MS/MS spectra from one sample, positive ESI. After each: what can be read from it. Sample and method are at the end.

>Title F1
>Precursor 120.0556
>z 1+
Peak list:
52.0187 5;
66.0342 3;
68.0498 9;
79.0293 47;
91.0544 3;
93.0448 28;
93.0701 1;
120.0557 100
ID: The ion is C6H6N3+. (p = 1.00). Eluted at 0.2 min.
Peaks:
m/z 52.0187 C3H2N+ (loss of C3H4N2)
m/z 66.0342 C4H4N+ (loss of C2H2N2)
m/z 79.0293 C4H3N2+ (loss of C2H3N)
m/z 93.0448 C5H5N2+ (loss of HCN)
m/z 120.0557 C6H6N3+ (precursor)

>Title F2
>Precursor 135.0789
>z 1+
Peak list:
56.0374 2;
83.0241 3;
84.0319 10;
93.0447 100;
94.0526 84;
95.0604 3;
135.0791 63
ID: Not annotated. Eluted at 0.4 min.

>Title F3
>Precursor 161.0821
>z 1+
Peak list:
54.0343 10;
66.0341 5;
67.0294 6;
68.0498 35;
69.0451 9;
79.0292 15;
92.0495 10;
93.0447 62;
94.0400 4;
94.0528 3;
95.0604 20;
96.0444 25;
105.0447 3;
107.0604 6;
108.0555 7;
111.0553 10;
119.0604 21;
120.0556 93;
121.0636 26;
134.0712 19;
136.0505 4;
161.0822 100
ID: The ion is C8H9N4+. (p = 1.00). Eluted at 0.4 min.
Peaks:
m/z 54.0343 C3H4N+
m/z 66.0341 C4H4N+ (loss of C4H5N3)
m/z 67.0294 C3H3N2+ (loss of C5H6N2)
m/z 68.0498 C4H6N+ (loss of C4H3N3)
m/z 69.0451 C3H5N2+ (loss of C5H4N2)
m/z 79.0292 C4H3N2+ (loss of C4H6N2)
m/z 92.0495 C6H6N+ (loss of C2H3N3)
m/z 93.0447 C5H5N2+ (loss of C3H4N2)
m/z 94.0400 C4H4N3+ (loss of C4H5N)
m/z 95.0604 C5H7N2+ (loss of C3H2N2)
m/z 107.0604 C6H7N2+ (loss of C2H2N2)
m/z 108.0555 C5H6N3+ (loss of C3H3N)
m/z 119.0604 C7H7N2+ (loss of CH2N2)
m/z 120.0556 C6H6N3+ (loss of C2H3N)
m/z 121.0636 C6H7N3+•
m/z 134.0712 C7H8N3+ (loss of HCN)
m/z 161.0822 C8H9N4+ (precursor)

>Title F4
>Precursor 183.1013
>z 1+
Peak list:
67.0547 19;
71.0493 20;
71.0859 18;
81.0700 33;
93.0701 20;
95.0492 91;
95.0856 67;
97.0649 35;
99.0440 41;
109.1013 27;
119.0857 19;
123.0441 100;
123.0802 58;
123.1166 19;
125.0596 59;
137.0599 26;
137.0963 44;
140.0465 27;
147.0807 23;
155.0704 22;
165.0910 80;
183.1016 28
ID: The ion is C10H15O3+. (p = 1.00). Eluted at 0.5 min.
Peaks:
m/z 67.0547 C5H7+
m/z 71.0493 C4H7O+
m/z 71.0859 C5H11+
m/z 81.0700 C6H9+
m/z 93.0701 C7H9+ (loss of C3H6O3)
m/z 95.0492 C6H7O+ (loss of C4H8O2)
m/z 95.0856 C7H11+ (loss of C3H4O3)
m/z 97.0649 C6H9O+ (loss of C4H6O2)
m/z 99.0440 C5H7O2+ (loss of C5H8O)
m/z 109.1013 C8H13+ (loss of C2H2O3)
m/z 119.0857 C9H11+ (loss of CH2O2 + H2O)
m/z 123.0441 C7H7O2+ (loss of C3H8O)
m/z 125.0596 C7H9O2+ (loss of C3H6O)
m/z 137.0599 C8H9O2+ (loss of C2H6O)
m/z 137.0963 C9H13O+ (loss of CH2O2)
m/z 140.0465 C7H8O3+•
m/z 147.0807 C10H11O+ (loss of 2 H2O)
m/z 155.0704 C8H11O3+ (loss of C2H4)
m/z 165.0910 C10H13O2+ (loss of H2O)
m/z 183.1016 C10H15O3+ (precursor)

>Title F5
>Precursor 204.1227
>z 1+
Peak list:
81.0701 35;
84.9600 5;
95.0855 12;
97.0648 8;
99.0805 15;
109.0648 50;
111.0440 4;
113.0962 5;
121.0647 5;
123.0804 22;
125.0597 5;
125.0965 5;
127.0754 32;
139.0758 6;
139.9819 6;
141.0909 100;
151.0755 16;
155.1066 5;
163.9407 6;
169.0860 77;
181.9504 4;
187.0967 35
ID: C9H18NO4+; most likely C9H14O4 as [M+NH4]+. No structure assigned. (p = 0.99). Eluted at 0.6 min.
Peaks:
m/z 81.0701 C6H9+
m/z 95.0855 C7H11+
m/z 97.0648 C6H9O+
m/z 99.0805 C6H11O+
m/z 109.0648 C7H9O+ (loss of C2H9NO3)
m/z 111.0440 C6H7O2+ (loss of C3H11NO2)
m/z 113.0962 C7H13O+ (loss of C2H5NO3)
m/z 121.0647 C8H9O+ (loss of CH9NO3)
m/z 125.0597 C7H9O2+ (loss of C2H9NO2)
m/z 127.0754 C7H11O2+ (loss of C2H7NO2)
m/z 139.0758 C8H11O2+ (loss of CH7NO2)
m/z 141.0909 C8H13O2+ (loss of CH5NO2)
m/z 151.0755 C9H11O2+ (loss of 2 H2O + NH3)
m/z 169.0860 C9H13O3+ (loss of H2O + NH3)
m/z 187.0967 C9H15O4+ (loss of NH3)

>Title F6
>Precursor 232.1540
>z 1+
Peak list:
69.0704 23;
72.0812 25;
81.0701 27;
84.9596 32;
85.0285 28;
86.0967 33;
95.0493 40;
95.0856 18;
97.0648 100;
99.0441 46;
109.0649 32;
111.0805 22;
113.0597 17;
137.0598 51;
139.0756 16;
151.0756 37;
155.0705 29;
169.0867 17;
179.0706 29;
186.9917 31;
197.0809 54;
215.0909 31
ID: The ion is C11H22NO4+. (p = 0.93). Eluted at 0.8 min.
Peaks:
m/z 69.0704 C5H9+
m/z 81.0701 C6H9+
m/z 85.0285 C4H5O2+
m/z 95.0493 C6H7O+
m/z 95.0856 C7H11+
m/z 97.0648 C6H9O+
m/z 99.0441 C5H7O2+
m/z 109.0649 C7H9O+
m/z 111.0805 C7H11O+
m/z 113.0597 C6H9O2+
m/z 137.0598 C8H9O2+ (loss of C3H13NO2)
m/z 139.0756 C8H11O2+ (loss of C3H11NO2)
m/z 151.0756 C9H11O2+ (loss of C2H11NO2)
m/z 155.0705 C8H11O3+ (loss of C3H11NO)
m/z 169.0867 C9H13O3+ (loss of C2H9NO)

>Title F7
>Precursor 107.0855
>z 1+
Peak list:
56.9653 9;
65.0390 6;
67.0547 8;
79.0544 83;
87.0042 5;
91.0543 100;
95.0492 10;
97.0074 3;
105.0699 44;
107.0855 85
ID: The ion is C8H11+. May be an in-source fragment. (p = 1.00). Eluted at 0.8 min.
Peaks:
m/z 65.0390 C5H5+ (loss of C3H6)
m/z 67.0547 C5H7+ (loss of C3H4)
m/z 79.0544 C6H7+ (loss of C2H4)
m/z 91.0543 C7H7+ (loss of CH4)
m/z 107.0855 C8H11+ (precursor)

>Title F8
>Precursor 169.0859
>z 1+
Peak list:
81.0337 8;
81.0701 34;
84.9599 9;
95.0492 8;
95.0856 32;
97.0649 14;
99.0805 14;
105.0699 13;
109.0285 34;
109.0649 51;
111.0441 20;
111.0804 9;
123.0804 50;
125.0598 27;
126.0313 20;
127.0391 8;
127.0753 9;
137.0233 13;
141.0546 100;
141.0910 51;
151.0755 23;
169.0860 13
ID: The ion is C9H13O3+. (p = 1.00). Eluted at 0.9 min.
Peaks:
m/z 81.0337 C5H5O+ (loss of C4H8O2)
m/z 81.0701 C6H9+ (loss of C3H4O3)
m/z 95.0492 C6H7O+ (loss of C3H6O2)
m/z 95.0856 C7H11+ (loss of C2H2O3)
m/z 97.0649 C6H9O+ (loss of C3H4O2)
m/z 99.0805 C6H11O+ (loss of C3H2O2)
m/z 105.0699 C8H9+ (loss of CH2O2 + H2O)
m/z 109.0285 C6H5O2+ (loss of C3H8O)
m/z 109.0649 C7H9O+ (loss of C2H4O2)
m/z 111.0441 C6H7O2+ (loss of C3H6O)
m/z 111.0804 C7H11O+ (loss of C2H2O2)
m/z 125.0598 C7H9O2+ (loss of C2H4O)
m/z 126.0313 C6H6O3+•
m/z 127.0391 C6H7O3+ (loss of C3H6)
m/z 127.0753 C7H11O2+ (loss of C2H2O)
m/z 141.0546 C7H9O3+ (loss of C2H4)
m/z 141.0910 C8H13O2+ (loss of CO)
m/z 151.0755 C9H11O2+ (loss of H2O)
m/z 169.0860 C9H13O3+ (precursor)

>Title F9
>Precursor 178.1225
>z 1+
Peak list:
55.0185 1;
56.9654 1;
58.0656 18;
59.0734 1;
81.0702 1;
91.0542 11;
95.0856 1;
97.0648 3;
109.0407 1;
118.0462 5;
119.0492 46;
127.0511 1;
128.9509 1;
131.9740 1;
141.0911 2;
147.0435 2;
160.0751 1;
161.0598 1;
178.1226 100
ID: The ion is C11H16NO+. (p = 1.00). Eluted at 0.9 min.
Chance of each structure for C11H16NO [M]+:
(3-formylphenyl)methyl-trimethylazanium, C[N+](C)(C)Cc1cccc(C=O)c1 0.30
(2-formylphenyl)methyl-trimethylazanium, C[N+](C)(C)Cc1ccccc1C=O 0.27
trimethyl(phenacyl)azanium, C[N+](C)(C)CC(=O)c1ccccc1 0.16
(4-formylphenyl)methyl-trimethylazanium, C[N+](C)(C)Cc1ccc(C=O)cc1 0.04
something else 0.23
Peaks:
m/z 58.0656 C3H8N+
m/z 91.0542 C7H7+ (loss of C4H9NO)
m/z 97.0648 C6H9O+ (loss of C5H7N)
m/z 119.0492 C8H7O+ (loss of C3H9N)
m/z 178.1226 C11H16NO+ (precursor)

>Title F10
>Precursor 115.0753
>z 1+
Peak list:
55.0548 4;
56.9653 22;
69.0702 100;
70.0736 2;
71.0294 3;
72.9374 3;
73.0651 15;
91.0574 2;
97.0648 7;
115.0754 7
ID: C6H11O2+; most likely C6H10O2 as [M+H]+. No structure assigned. Class: Lactones. (p = 0.96). Eluted at 0.9 min.
Chance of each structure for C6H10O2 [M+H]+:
Caprolactone, O=C1CCCCCO1 0.26
5-Hexanolide, CC1CCCC(=O)O1 0.05
Gamma-Caprolactone, CCC1CCC(=O)O1 0.04
something else 0.65
Peaks:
m/z 55.0548 C4H7+ (loss of C2H4O2)
m/z 69.0702 C5H9+ (loss of CH2O2)
m/z 73.0651 C4H9O+ (loss of C2H2O)
m/z 97.0648 C6H9O+ (loss of H2O)
m/z 115.0754 C6H11O2+ (precursor)

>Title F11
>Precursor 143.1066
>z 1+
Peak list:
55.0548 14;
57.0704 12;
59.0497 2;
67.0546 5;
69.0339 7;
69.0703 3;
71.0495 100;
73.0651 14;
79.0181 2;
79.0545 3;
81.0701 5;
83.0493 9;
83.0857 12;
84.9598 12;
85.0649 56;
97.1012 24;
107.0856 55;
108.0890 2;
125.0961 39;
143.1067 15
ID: The ion is C8H15O2+. (p = 1.00). Eluted at 0.9 min.
Peaks:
m/z 55.0548 C4H7+ (loss of C4H8O2)
m/z 57.0704 C4H9+ (loss of C4H6O2)
m/z 67.0546 C5H7+ (loss of C3H8O2)
m/z 69.0339 C4H5O+ (loss of C4H10O)
m/z 71.0495 C4H7O+ (loss of C4H8O)
m/z 73.0651 C4H9O+ (loss of C4H6O)
m/z 81.0701 C6H9+ (loss of C2H6O2)
m/z 83.0493 C5H7O+ (loss of C3H8O)
m/z 83.0857 C6H11+ (loss of C2H4O2)
m/z 85.0649 C5H9O+ (loss of C3H6O)
m/z 97.1012 C7H13+ (loss of CH2O2)
m/z 107.0856 C8H11+ (loss of 2 H2O)
m/z 143.1067 C8H15O2+ (precursor)

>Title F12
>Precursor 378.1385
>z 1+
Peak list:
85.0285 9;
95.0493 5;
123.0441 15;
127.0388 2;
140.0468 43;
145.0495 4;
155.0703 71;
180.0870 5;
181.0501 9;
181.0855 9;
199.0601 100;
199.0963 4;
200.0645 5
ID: Glucosyringic acid, COc1cc(C(=O)O)cc(OC)c1OC1OC(CO)C(O)C(O)C1O or a close isomer (C15H20O10, [M+NH4]+). Class: Tannins. (p = 0.94). Eluted at 1.0 min.
Chance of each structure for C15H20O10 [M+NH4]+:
Glucosyringic acid, COc1cc(C(=O)O)cc(OC)c1OC1OC(CO)C(O)C(O)C1O 0.40
Benzoic acid + 1O, 2MeO, O-Hex, COc1cc(C(=O)OC2OC(CO)C(O)C(O)C2O)cc(OC)c1O 0.12
something else 0.48
Peaks:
m/z 85.0285 C4H5O2+
m/z 95.0493 C6H7O+
m/z 123.0441 C7H7O2+
m/z 140.0468 C7H8O3+•
m/z 155.0703 C8H11O3+
m/z 180.0870 C6H14NO5+
m/z 181.0501 C9H9O4+
m/z 181.0855 C10H13O3+
m/z 199.0601 C9H11O5+

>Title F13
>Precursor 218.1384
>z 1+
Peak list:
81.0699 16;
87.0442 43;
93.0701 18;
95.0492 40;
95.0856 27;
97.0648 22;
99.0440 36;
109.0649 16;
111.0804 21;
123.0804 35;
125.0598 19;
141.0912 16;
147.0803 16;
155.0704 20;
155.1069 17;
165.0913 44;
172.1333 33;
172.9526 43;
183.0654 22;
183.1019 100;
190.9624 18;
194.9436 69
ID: The ion is C10H20NO4+. (p = 0.99). Eluted at 1.1 min.
Peaks:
m/z 81.0699 C6H9+
m/z 87.0442 C4H7O2+
m/z 93.0701 C7H9+
m/z 95.0492 C6H7O+
m/z 95.0856 C7H11+
m/z 97.0648 C6H9O+
m/z 99.0440 C5H7O2+
m/z 109.0649 C7H9O+
m/z 111.0804 C7H11O+
m/z 125.0598 C7H9O2+ (loss of C3H11NO2)
m/z 141.0912 C8H13O2+ (loss of C2H7NO2)
m/z 147.0803 C10H11O+ (loss of H9NO3)
m/z 155.0704 C8H11O3+ (loss of C2H9NO)
m/z 155.1069 C9H15O2+ (loss of CH5NO2)
m/z 165.0913 C10H13O2+ (loss of 2 H2O + NH3)
m/z 172.1333 C9H18NO2+ (loss of CH2O2)
m/z 183.1019 C10H15O3+ (loss of H2O + NH3)

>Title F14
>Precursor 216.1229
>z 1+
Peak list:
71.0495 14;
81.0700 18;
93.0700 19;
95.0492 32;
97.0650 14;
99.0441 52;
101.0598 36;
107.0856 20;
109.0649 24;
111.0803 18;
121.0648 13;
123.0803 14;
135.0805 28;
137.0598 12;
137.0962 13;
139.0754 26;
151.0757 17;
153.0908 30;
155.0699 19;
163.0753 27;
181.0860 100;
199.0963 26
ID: The ion is C10H18NO4+. (p = 1.00). Eluted at 1.1 min.
Peaks:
m/z 71.0495 C4H7O+
m/z 81.0700 C6H9+
m/z 93.0700 C7H9+
m/z 95.0492 C6H7O+
m/z 97.0650 C6H9O+
m/z 99.0441 C5H7O2+
m/z 101.0598 C5H9O2+
m/z 107.0856 C8H11+
m/z 109.0649 C7H9O+
m/z 111.0803 C7H11O+
m/z 121.0648 C8H9O+ (loss of C2H9NO3)
m/z 135.0805 C9H11O+ (loss of CH7NO3)
m/z 137.0598 C8H9O2+ (loss of C2H9NO2)
m/z 137.0962 C9H13O+ (loss of CH5NO3)
m/z 139.0754 C8H11O2+ (loss of C2H7NO2)
m/z 151.0757 C9H11O2+ (loss of CH7NO2)
m/z 153.0908 C9H13O2+ (loss of CH5NO2)
m/z 155.0699 C8H11O3+ (loss of C2H7NO)
m/z 163.0753 C10H11O2+ (loss of 2 H2O + NH3)
m/z 181.0860 C10H13O3+ (loss of H2O + NH3)
m/z 199.0963 C10H15O4+ (loss of NH3)

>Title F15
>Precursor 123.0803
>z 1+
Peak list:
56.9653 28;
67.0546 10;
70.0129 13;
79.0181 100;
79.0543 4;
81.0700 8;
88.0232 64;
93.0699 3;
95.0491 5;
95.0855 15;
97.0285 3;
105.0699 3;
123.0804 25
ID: C8H11O+; most likely C8H10O as [M+H]+. No structure assigned. (p = 0.98). Eluted at 1.2 min.
Peaks:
m/z 67.0546 C5H7+ (loss of C3H4O)
m/z 79.0181 C5H3O+ (loss of C3H8)
m/z 81.0700 C6H9+ (loss of C2H2O)
m/z 95.0491 C6H7O+ (loss of C2H4)
m/z 95.0855 C7H11+ (loss of CO)

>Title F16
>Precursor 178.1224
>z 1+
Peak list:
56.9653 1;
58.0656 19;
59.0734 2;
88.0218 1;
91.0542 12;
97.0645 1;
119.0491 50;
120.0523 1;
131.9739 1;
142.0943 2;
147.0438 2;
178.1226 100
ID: The ion is C11H16NO+. (p = 1.00). Eluted at 1.2 min.
Chance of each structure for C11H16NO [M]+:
(3-formylphenyl)methyl-trimethylazanium, C[N+](C)(C)Cc1cccc(C=O)c1 0.30
(2-formylphenyl)methyl-trimethylazanium, C[N+](C)(C)Cc1ccccc1C=O 0.27
trimethyl(phenacyl)azanium, C[N+](C)(C)CC(=O)c1ccccc1 0.16
(4-formylphenyl)methyl-trimethylazanium, C[N+](C)(C)Cc1ccc(C=O)cc1 0.04
something else 0.23
Peaks:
m/z 58.0656 C3H8N+
m/z 91.0542 C7H7+ (loss of C4H9NO)
m/z 119.0491 C8H7O+ (loss of C3H9N)
m/z 178.1226 C11H16NO+ (precursor)

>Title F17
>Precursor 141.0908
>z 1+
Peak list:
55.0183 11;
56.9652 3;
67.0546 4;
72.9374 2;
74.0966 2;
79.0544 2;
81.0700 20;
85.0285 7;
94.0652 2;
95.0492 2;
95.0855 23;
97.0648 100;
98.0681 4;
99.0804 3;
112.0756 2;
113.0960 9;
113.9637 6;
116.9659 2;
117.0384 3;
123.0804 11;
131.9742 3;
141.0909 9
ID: The ion is C8H13O2+. (p = 1.00). Eluted at 1.2 min.
Peaks:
m/z 55.0183 C3H3O+ (loss of C5H10O)
m/z 67.0546 C5H7+ (loss of C3H6O2)
m/z 81.0700 C6H9+ (loss of C2H4O2)
m/z 85.0285 C4H5O2+ (loss of C4H8)
m/z 95.0855 C7H11+ (loss of CH2O2)
m/z 97.0648 C6H9O+ (loss of C2H4O)
m/z 113.0960 C7H13O+ (loss of CO)
m/z 141.0909 C8H13O2+ (precursor)

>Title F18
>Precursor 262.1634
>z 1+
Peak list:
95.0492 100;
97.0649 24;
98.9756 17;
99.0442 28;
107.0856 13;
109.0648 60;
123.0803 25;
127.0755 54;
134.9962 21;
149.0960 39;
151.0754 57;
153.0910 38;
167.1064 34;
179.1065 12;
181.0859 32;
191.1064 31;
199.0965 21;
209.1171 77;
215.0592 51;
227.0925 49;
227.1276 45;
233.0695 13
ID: C12H24NO5+; most likely C12H20O5 as [M+NH4]+. No structure assigned. (p = 0.98). Eluted at 1.3 min.
Peaks:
m/z 95.0492 C6H7O+
m/z 97.0649 C6H9O+
m/z 99.0442 C5H7O2+
m/z 107.0856 C8H11+
m/z 109.0648 C7H9O+
m/z 127.0755 C7H11O2+
m/z 149.0960 C10H13O+
m/z 151.0754 C9H11O2+
m/z 153.0910 C9H13O2+
m/z 167.1064 C10H15O2+ (loss of C2H9NO3)
m/z 179.1065 C11H15O2+ (loss of CH9NO3)
m/z 181.0859 C10H13O3+ (loss of C2H11NO2)
m/z 191.1064 C12H15O2+ (loss of H9NO3)
m/z 199.0965 C10H15O4+ (loss of C2H9NO)
m/z 209.1171 C12H17O3+ (loss of 2 H2O + NH3)
m/z 227.1276 C12H19O4+ (loss of H2O + NH3)

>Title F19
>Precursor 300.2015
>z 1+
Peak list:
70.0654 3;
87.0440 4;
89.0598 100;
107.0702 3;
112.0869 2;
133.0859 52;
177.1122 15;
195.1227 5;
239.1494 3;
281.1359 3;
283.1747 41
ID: C12H26O7, seen as [M+NH4]+; assigned to Hexaethylene glycol, OCCOCCOCCOCCOCCOCCO. Class: Organooxygen compounds. (p = 0.94). Eluted at 1.3 min.
Chance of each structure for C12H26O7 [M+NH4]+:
Hexaethylene glycol, OCCOCCOCCOCCOCCOCCO 0.94
something else 0.06
Peaks:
m/z 89.0598 C4H9O2+ (piece *CCOCCO)
m/z 133.0859 C6H13O3+ (piece *CCOCCOCCO)
m/z 195.1227 C8H19O5+ (piece *OCCOCCOCCOCCO)
m/z 283.1747 C12H27O7+ (loss of NH3)

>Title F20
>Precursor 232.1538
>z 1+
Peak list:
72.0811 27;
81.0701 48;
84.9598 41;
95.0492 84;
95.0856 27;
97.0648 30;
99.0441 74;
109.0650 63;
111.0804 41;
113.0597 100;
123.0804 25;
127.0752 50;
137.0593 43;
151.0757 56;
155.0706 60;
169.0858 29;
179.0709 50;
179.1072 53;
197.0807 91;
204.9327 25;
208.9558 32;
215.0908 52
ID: The ion is C11H22NO4+. (p = 0.98). Eluted at 1.3 min.
Peaks:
m/z 81.0701 C6H9+
m/z 95.0492 C6H7O+
m/z 95.0856 C7H11+
m/z 97.0648 C6H9O+
m/z 99.0441 C5H7O2+
m/z 109.0650 C7H9O+
m/z 111.0804 C7H11O+
m/z 113.0597 C6H9O2+
m/z 127.0752 C7H11O2+
m/z 137.0593 C8H9O2+ (loss of C3H13NO2)
m/z 151.0757 C9H11O2+ (loss of C2H11NO2)
m/z 155.0706 C8H11O3+ (loss of C3H11NO)
m/z 169.0858 C9H13O3+ (loss of C2H9NO)
m/z 179.1072 C11H15O2+ (loss of 2 H2O + NH3)

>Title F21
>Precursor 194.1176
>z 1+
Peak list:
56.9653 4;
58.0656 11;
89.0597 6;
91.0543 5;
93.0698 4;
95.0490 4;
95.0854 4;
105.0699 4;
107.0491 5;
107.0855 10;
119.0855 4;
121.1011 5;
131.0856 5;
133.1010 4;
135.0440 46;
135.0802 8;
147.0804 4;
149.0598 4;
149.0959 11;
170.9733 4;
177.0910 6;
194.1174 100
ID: The ion is C11H16NO2+. (p = 1.00). Eluted at 1.3 min.
Peaks:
m/z 91.0543 C7H7+
m/z 93.0698 C7H9+
m/z 95.0490 C6H7O+ (loss of C5H9NO)
m/z 95.0854 C7H11+ (loss of C4H5NO2)
m/z 105.0699 C8H9+ (loss of C3H7NO2)
m/z 107.0491 C7H7O+ (loss of C4H9NO)
m/z 107.0855 C8H11+ (loss of C3H5NO2)
m/z 119.0855 C9H11+ (loss of C2H5NO2)
m/z 131.0856 C10H11+ (loss of CH5NO2)
m/z 133.1010 C10H13+ (loss of CH3NO2)
m/z 135.0440 C8H7O2+ (loss of C3H9N)
m/z 135.0802 C9H11O+ (loss of C2H5NO)
m/z 147.0804 C10H11O+ (loss of CH5NO)
m/z 149.0598 C9H9O2+ (loss of C2H7N)
m/z 149.0959 C10H13O+ (loss of CH3NO)
m/z 177.0910 C11H13O2+ (loss of NH3)
m/z 194.1174 C11H16NO2+ (precursor)

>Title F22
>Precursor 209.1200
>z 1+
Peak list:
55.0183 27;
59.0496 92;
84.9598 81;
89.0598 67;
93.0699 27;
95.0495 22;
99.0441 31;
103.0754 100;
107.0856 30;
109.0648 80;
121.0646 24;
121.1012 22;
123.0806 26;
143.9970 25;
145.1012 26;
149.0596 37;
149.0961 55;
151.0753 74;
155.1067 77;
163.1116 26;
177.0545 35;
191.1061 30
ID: The ion is C12H17O3+. (p = 0.91). Eluted at 1.3 min.
Peaks:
m/z 55.0183 C3H3O+
m/z 59.0496 C3H7O+
m/z 93.0699 C7H9+
m/z 95.0495 C6H7O+
m/z 99.0441 C5H7O2+
m/z 103.0754 C5H11O2+
m/z 107.0856 C8H11+
m/z 109.0648 C7H9O+
m/z 121.0646 C8H9O+ (loss of C4H8O2)
m/z 145.1012 C11H13+ (loss of CH2O2 + H2O)
m/z 149.0596 C9H9O2+ (loss of C3H8O)
m/z 149.0961 C10H13O+ (loss of C2H4O2)
m/z 151.0753 C9H11O2+ (loss of C3H6O)
m/z 155.1067 C9H15O2+ (loss of C3H2O)
m/z 163.1116 C11H15O+ (loss of CH2O2)
m/z 191.1061 C12H15O2+ (loss of H2O)

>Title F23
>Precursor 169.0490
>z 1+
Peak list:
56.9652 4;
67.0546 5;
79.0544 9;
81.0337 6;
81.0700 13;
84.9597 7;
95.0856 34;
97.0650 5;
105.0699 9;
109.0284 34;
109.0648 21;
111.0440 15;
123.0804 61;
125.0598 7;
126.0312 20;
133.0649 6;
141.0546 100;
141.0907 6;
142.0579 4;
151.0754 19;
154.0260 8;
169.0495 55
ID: C8H9O4+; most likely C8H8O4 as [M+H]+. No structure assigned. (p = 0.96). Eluted at 1.4 min.
Chance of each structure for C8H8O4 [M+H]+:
2,6-Dimethoxyquinone, COC1=CC(=O)C=C(OC)C1=O 0.18
2,5-Dimethoxy-1,4-benzoquinone, COC1=CC(=O)C(OC)=CC1=O 0.14
4,5-dimethoxycyclohexa-3,5-diene-1,2-dione, COC1=CC(=O)C(=O)C=C1OC 0.05
3,5-dimethoxycyclohexa-3,5-diene-1,2-dione, COC1=CC(=O)C(=O)C(OC)=C1 0.04
something else 0.59
Peaks:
m/z 67.0546 C5H7+
m/z 79.0544 C6H7+ (loss of C2H2O4)
m/z 81.0337 C5H5O+ (loss of C3H4O3)
m/z 81.0700 C6H9+ (loss of C2O4)
m/z 97.0650 C6H9O+ (loss of C2O3)
m/z 109.0284 C6H5O2+ (loss of C2H4O2)
m/z 111.0440 C6H7O2+ (loss of C2H2O2)
m/z 125.0598 C7H9O2+ (loss of CO2)
m/z 126.0312 C6H6O3+•
m/z 141.0546 C7H9O3+ (loss of CO)
m/z 169.0495 C8H9O4+ (precursor)

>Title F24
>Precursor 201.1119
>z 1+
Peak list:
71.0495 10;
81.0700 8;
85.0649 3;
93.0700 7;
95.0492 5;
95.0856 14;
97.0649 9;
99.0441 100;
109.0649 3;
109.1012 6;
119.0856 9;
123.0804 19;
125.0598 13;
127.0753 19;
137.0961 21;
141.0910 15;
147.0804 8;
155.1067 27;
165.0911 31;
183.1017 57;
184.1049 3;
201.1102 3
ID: C10H17O4+; most likely C10H16O4 as [M+H]+. No structure assigned. (p = 0.91). Eluted at 1.4 min.
Chance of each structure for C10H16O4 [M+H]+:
6,9-dioxo-decanoic acid, CC(=O)CCC(=O)CCCCC(=O)O 0.31
something else 0.69
Peaks:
m/z 71.0495 C4H7O+
m/z 81.0700 C6H9+
m/z 93.0700 C7H9+
m/z 95.0492 C6H7O+
m/z 95.0856 C7H11+
m/z 97.0649 C6H9O+
m/z 99.0441 C5H7O2+
m/z 109.1012 C8H13+ (loss of C2H4O4)
m/z 119.0856 C9H11+ (loss of CH6O4)
m/z 125.0598 C7H9O2+ (loss of C3H8O2)
m/z 127.0753 C7H11O2+ (loss of C3H6O2)
m/z 137.0961 C9H13O+ (loss of CH2O2 + H2O)
m/z 141.0910 C8H13O2+ (loss of C2H4O2)
m/z 147.0804 C10H11O+ (loss of 3 H2O)
m/z 155.1067 C9H15O2+ (loss of CH2O2)
m/z 165.0911 C10H13O2+ (loss of 2 H2O)
m/z 183.1017 C10H15O3+ (loss of H2O)
m/z 201.1102 C10H17O4+ (precursor)

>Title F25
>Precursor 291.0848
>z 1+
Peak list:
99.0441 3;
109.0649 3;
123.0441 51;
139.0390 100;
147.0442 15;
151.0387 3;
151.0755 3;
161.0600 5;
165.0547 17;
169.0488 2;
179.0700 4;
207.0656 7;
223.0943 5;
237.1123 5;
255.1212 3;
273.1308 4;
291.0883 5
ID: [M+H]+, C15H14O6, Oc1cc(O)c2c(c1)OC(c1ccc(O)c(O)c1)C(O)C2, epicatechin [level 2] Ambiguous: 3`,4,4`,5,7-Pentahydroxyflavan (Oc1cc(O)c2c(c1)OC(c1ccc(O)c(O)c1)CC2O) fits too. Compound class: Flavonoids. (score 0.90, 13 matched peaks). Eluted at 1.5 min.
Peaks:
m/z 123.0441 C7H7O2+
m/z 139.0390 C7H7O3+
m/z 147.0442 C9H7O2+
m/z 151.0387 C8H7O3+
m/z 161.0600 C10H9O2+
m/z 165.0547 C9H9O3+
m/z 169.0488 C8H9O4+
m/z 179.0700 C10H11O3+
m/z 207.0656 C11H11O4+ (loss of C4H4O2)
m/z 291.0883 C15H15O6+ (precursor)

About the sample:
Organism or sample type: Homo sapiens
Acquired on: Q Exactive
Extract: ethanol-water (9:1)
Material: anal region
Method: C18 positive ESI, Q Exactive
Clinical group: healthy
Study: Amerindians UrbanizationGradient
Tags: feces, urine, skin, urban
MassIVE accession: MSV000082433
